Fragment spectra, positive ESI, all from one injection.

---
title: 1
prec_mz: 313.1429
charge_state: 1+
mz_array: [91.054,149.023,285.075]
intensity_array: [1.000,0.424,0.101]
ion: ["C7H7+","C8H5O3+ loss of C11H16O",null]
-> Benzyl butyl phthalate, CCCCOC(=O)c1ccccc1C(=O)OCc1ccccc1 or a close isomer (C19H20O4, [M+H]+). Observed at 10.5 min.
Ranked candidates for C19H20O4 [M+H]+: Benzyl butyl phthalate, CCCCOC(=O)c1ccccc1C(=O)OCc1ccccc1 48%; not listed 52%

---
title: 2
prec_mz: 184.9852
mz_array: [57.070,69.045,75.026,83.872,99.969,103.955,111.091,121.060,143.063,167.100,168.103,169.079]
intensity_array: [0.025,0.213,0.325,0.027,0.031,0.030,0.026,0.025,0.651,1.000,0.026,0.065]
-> Unknown. Observed at 13.3 min.

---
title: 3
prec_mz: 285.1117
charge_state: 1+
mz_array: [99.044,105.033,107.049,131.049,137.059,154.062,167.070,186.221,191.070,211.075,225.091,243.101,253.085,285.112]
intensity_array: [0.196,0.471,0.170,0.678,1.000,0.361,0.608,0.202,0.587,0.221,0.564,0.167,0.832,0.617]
ion: ["C5H7O2+ loss of C12H10O2","C7H5O+ loss of C10H12O3","C7H7O+ loss of C10H10O3","C9H7O+ loss of C8H10O3","C8H9O2+ loss of C9H8O2","C8H10O3+•","C9H11O3+ loss of C8H6O",null,"C11H11O3+ loss of C6H6O","C14H11O2+ loss of C3H6O2","C15H13O2+ loss of C2H4O2","C15H15O3+ loss of C2H2O","C16H13O3+ loss of CH4O","precursor"]
-> The ion is C17H17O4+. Observed at 10.5 min.
Ranked candidates for C17H16O4 [M+H]+: COc1cc2c(c(C)c1O)C1COc3ccccc3C1O2 11%; not listed 89%

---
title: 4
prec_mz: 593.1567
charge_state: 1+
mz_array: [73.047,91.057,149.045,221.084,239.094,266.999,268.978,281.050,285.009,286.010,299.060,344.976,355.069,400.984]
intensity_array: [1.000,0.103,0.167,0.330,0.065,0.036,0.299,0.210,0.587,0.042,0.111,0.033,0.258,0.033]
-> No annotation. Observed at 13.3 min.

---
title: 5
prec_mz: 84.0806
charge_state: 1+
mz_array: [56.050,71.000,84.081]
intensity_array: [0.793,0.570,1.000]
ion: ["C3H6N+ loss of C2H4",null,"precursor"]
-> The ion is C5H10N+. Observed at 11.1 min.
Ranked candidates for C5H9N [M+H]+: Pentanenitrile, CCCCC#N 14%; 2-Methylbutyronitrile, CCC(C)C#N 6%; not listed 80%

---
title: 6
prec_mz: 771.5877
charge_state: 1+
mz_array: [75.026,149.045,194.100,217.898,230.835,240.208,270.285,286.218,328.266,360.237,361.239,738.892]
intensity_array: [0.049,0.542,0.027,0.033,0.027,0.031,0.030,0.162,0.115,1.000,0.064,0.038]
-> Unassigned. Observed at 13.4 min.

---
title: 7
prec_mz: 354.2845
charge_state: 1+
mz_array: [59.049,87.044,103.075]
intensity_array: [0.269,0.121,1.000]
ion: ["C3H7O+","C4H7O2+","C5H11O2+"]
-> C17H40NO6+; most likely C17H36O6 as [M+NH4]+. No structure assigned. Likely class: Organooxygen compounds. Observed at 10.6 min.
Ranked candidates for C17H36O6 [M+NH4]+: CCCCOCCOCCOCOCCOCCOCCCC 42%; not listed 58%

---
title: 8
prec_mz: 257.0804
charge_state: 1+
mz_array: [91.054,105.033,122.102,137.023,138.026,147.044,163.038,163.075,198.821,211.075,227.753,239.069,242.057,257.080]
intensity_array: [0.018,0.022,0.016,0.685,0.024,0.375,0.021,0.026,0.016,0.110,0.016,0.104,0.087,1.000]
ion: [null,null,null,"C7H5O3+ (*C(=O)c1ccc(O)cc1O)",null,"C9H7O2+ coumaroyl acylium","C9H7O3+ (*C=CC(=O)c1ccc(O)cc1O)",null,null,"C14H11O2+ loss of CH2O2",null,"C15H11O3+ loss of H2O","C14H10O4+•","precursor"]
-> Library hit: isoliquiritigenin; C15H12O4; [M+H]+; O=C(C=Cc1ccc(O)cc1)c1ccc(O)cc1O. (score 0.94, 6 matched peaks). Observed at 10.5 min.

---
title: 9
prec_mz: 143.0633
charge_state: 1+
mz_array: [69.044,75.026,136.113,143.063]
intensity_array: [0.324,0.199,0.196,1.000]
ion: ["C3H5N2+ loss of C3H6S","C3H7S+ loss of C3H4N2",null,"precursor"]
-> C6H11N2S+; most likely C6H10N2S as [M+H]+. No structure assigned. Observed at 13.5 min.
Ranked candidates for C6H10N2S [M+H]+: 1-(2-methylsulfanylethyl)imidazole, CSCCn1ccnc1 37%; 3-imidazol-1-ylpropane-1-thiol, SCCCn1ccnc1 12%; 1-imidazol-1-ylpropane-2-thiol, CC(S)Cn1ccnc1 10%; not listed 41%

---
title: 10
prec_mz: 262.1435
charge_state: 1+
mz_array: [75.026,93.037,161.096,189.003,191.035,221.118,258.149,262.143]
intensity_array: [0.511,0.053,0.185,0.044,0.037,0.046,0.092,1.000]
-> No confident match or formula. Observed at 11.1 min.

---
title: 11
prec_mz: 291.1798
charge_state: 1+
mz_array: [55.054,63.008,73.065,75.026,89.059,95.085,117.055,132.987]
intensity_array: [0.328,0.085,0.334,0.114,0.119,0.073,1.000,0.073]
ion: ["C4H7+","CH3O3+","C4H9O+",null,"C4H9O2+","C7H11+ loss of C7H16O6","C5H9O3+ loss of C9H18O3",null]
-> C14H27O6+; most likely C14H26O6 as [M+H]+. No structure assigned. Observed at 11.0 min.
Ranked candidates for C14H26O6 [M+H]+: CC(OC(=O)OC(C)(C)C)C(C)OC(=O)OC(C)(C)C 8%; CC(C)COC(=O)OC(C)C(C)OC(=O)OCC(C)C 4%; butan-2-yl 3-butan-2-yloxycarbonyloxybutan-2-yl carbonate, CCC(C)OC(=O)OC(C)C(C)OC(=O)OC(C)CC 4%; not listed 84%

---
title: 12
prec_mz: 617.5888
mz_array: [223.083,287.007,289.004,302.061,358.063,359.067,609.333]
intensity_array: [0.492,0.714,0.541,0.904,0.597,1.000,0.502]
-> No confident match or formula. Observed at 13.2 min.

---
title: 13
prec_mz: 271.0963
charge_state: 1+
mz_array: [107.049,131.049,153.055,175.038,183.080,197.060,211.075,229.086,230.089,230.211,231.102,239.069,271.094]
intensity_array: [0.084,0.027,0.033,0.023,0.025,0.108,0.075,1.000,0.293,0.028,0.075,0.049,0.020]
ion: ["C7H7O+ loss of C9H8O3",null,null,null,null,"C13H9O2+ loss of C3H6O2","C14H11O2+ loss of C2H4O2","C14H13O3+ loss of C2H2O",null,null,null,"C15H11O3+ loss of CH4O","precursor"]
-> The ion is C16H15O4+. May be an in-source fragment. Observed at 10.6 min.

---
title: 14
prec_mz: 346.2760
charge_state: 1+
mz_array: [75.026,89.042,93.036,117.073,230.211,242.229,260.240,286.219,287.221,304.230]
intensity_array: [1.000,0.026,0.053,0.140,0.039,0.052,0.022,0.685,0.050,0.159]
ion: ["C3H7S+",null,"C3H9OS+","C6H13S+",null,null,null,"C16H32NOS+ loss of C3H8O",null,"C16H34NO2S+ loss of C3H6"]
-> Level 4: C19H39NO2S | [M+H]+. Observed at 11.9 min.

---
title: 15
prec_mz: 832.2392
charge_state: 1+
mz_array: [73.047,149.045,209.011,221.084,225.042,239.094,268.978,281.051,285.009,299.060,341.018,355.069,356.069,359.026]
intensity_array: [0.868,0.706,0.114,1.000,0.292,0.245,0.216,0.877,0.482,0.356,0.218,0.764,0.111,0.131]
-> No annotation. Observed at 12.9 min.

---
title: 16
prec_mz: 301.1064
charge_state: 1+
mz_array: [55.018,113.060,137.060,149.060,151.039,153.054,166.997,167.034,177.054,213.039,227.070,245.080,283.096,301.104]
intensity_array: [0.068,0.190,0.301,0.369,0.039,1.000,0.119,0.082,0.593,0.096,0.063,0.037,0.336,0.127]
ion: ["C3H3O+","C6H9O2+ loss of C11H8O3","C8H9O2+ loss of C9H8O3","C9H9O2+ loss of C8H8O3",null,"C8H9O3+ loss of C9H8O2",null,"C8H7O4+ loss of C9H10O","C10H9O3+ loss of C7H8O2",null,"C14H11O3+ loss of C3H6O2",null,"C17H15O4+ loss of H2O","precursor"]
-> C17H17O5+; most likely C17H16O5 as [M+H]+. No structure assigned. Observed at 10.4 min.
Ranked candidates for C17H16O5 [M+H]+: Variabilin, COc1ccc2c(c1)OCC1(O)c3ccc(OC)cc3OC21 19%; not listed 81%

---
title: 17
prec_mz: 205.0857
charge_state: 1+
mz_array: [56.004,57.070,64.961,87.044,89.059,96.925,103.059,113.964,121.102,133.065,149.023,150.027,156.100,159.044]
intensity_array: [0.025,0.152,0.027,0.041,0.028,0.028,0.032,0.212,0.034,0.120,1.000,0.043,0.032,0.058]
ion: [null,"C4H9+ loss of C8H4O3",null,"C4H7O2+ loss of C8H6O",null,null,null,null,null,"C9H9O+ loss of C3H4O2","C8H5O3+ loss of C4H8",null,null,"C10H7O2+ loss of C2H6O"]
-> The ion is C12H13O3+. Observed at 11.0 min.

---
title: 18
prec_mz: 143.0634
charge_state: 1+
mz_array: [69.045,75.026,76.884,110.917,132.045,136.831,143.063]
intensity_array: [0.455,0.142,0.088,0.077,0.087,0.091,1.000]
ion: ["C3H5N2+ loss of C3H6S","C3H7S+ loss of C3H4N2",null,null,null,null,"precursor"]
-> C6H11N2S+; most likely C6H10N2S as [M+H]+. No structure assigned. Observed at 12.7 min.
Ranked candidates for C6H10N2S [M+H]+: 3-imidazol-1-ylpropane-1-thiol, SCCCn1ccnc1 13%; 2-pyrazol-1-ylpropane-2-thiol, CC(C)(S)n1cccn1 4%; 1-imidazol-1-ylpropane-2-thiol, CC(S)Cn1ccnc1 3%; not listed 80%

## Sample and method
Organisms in the study include: Aspergillaceae sp., Meruliaceae sp.
MS platform: Q Exactive Plus
Study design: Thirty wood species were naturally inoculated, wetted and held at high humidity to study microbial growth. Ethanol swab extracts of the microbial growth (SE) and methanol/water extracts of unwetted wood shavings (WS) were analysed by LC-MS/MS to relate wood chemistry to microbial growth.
Sample: material: surface swab of wetted wood coupon (microbial growth); method: reverse phase LC-MS/MS, Q Exactive Plus; extract: ethanol swab extract
Data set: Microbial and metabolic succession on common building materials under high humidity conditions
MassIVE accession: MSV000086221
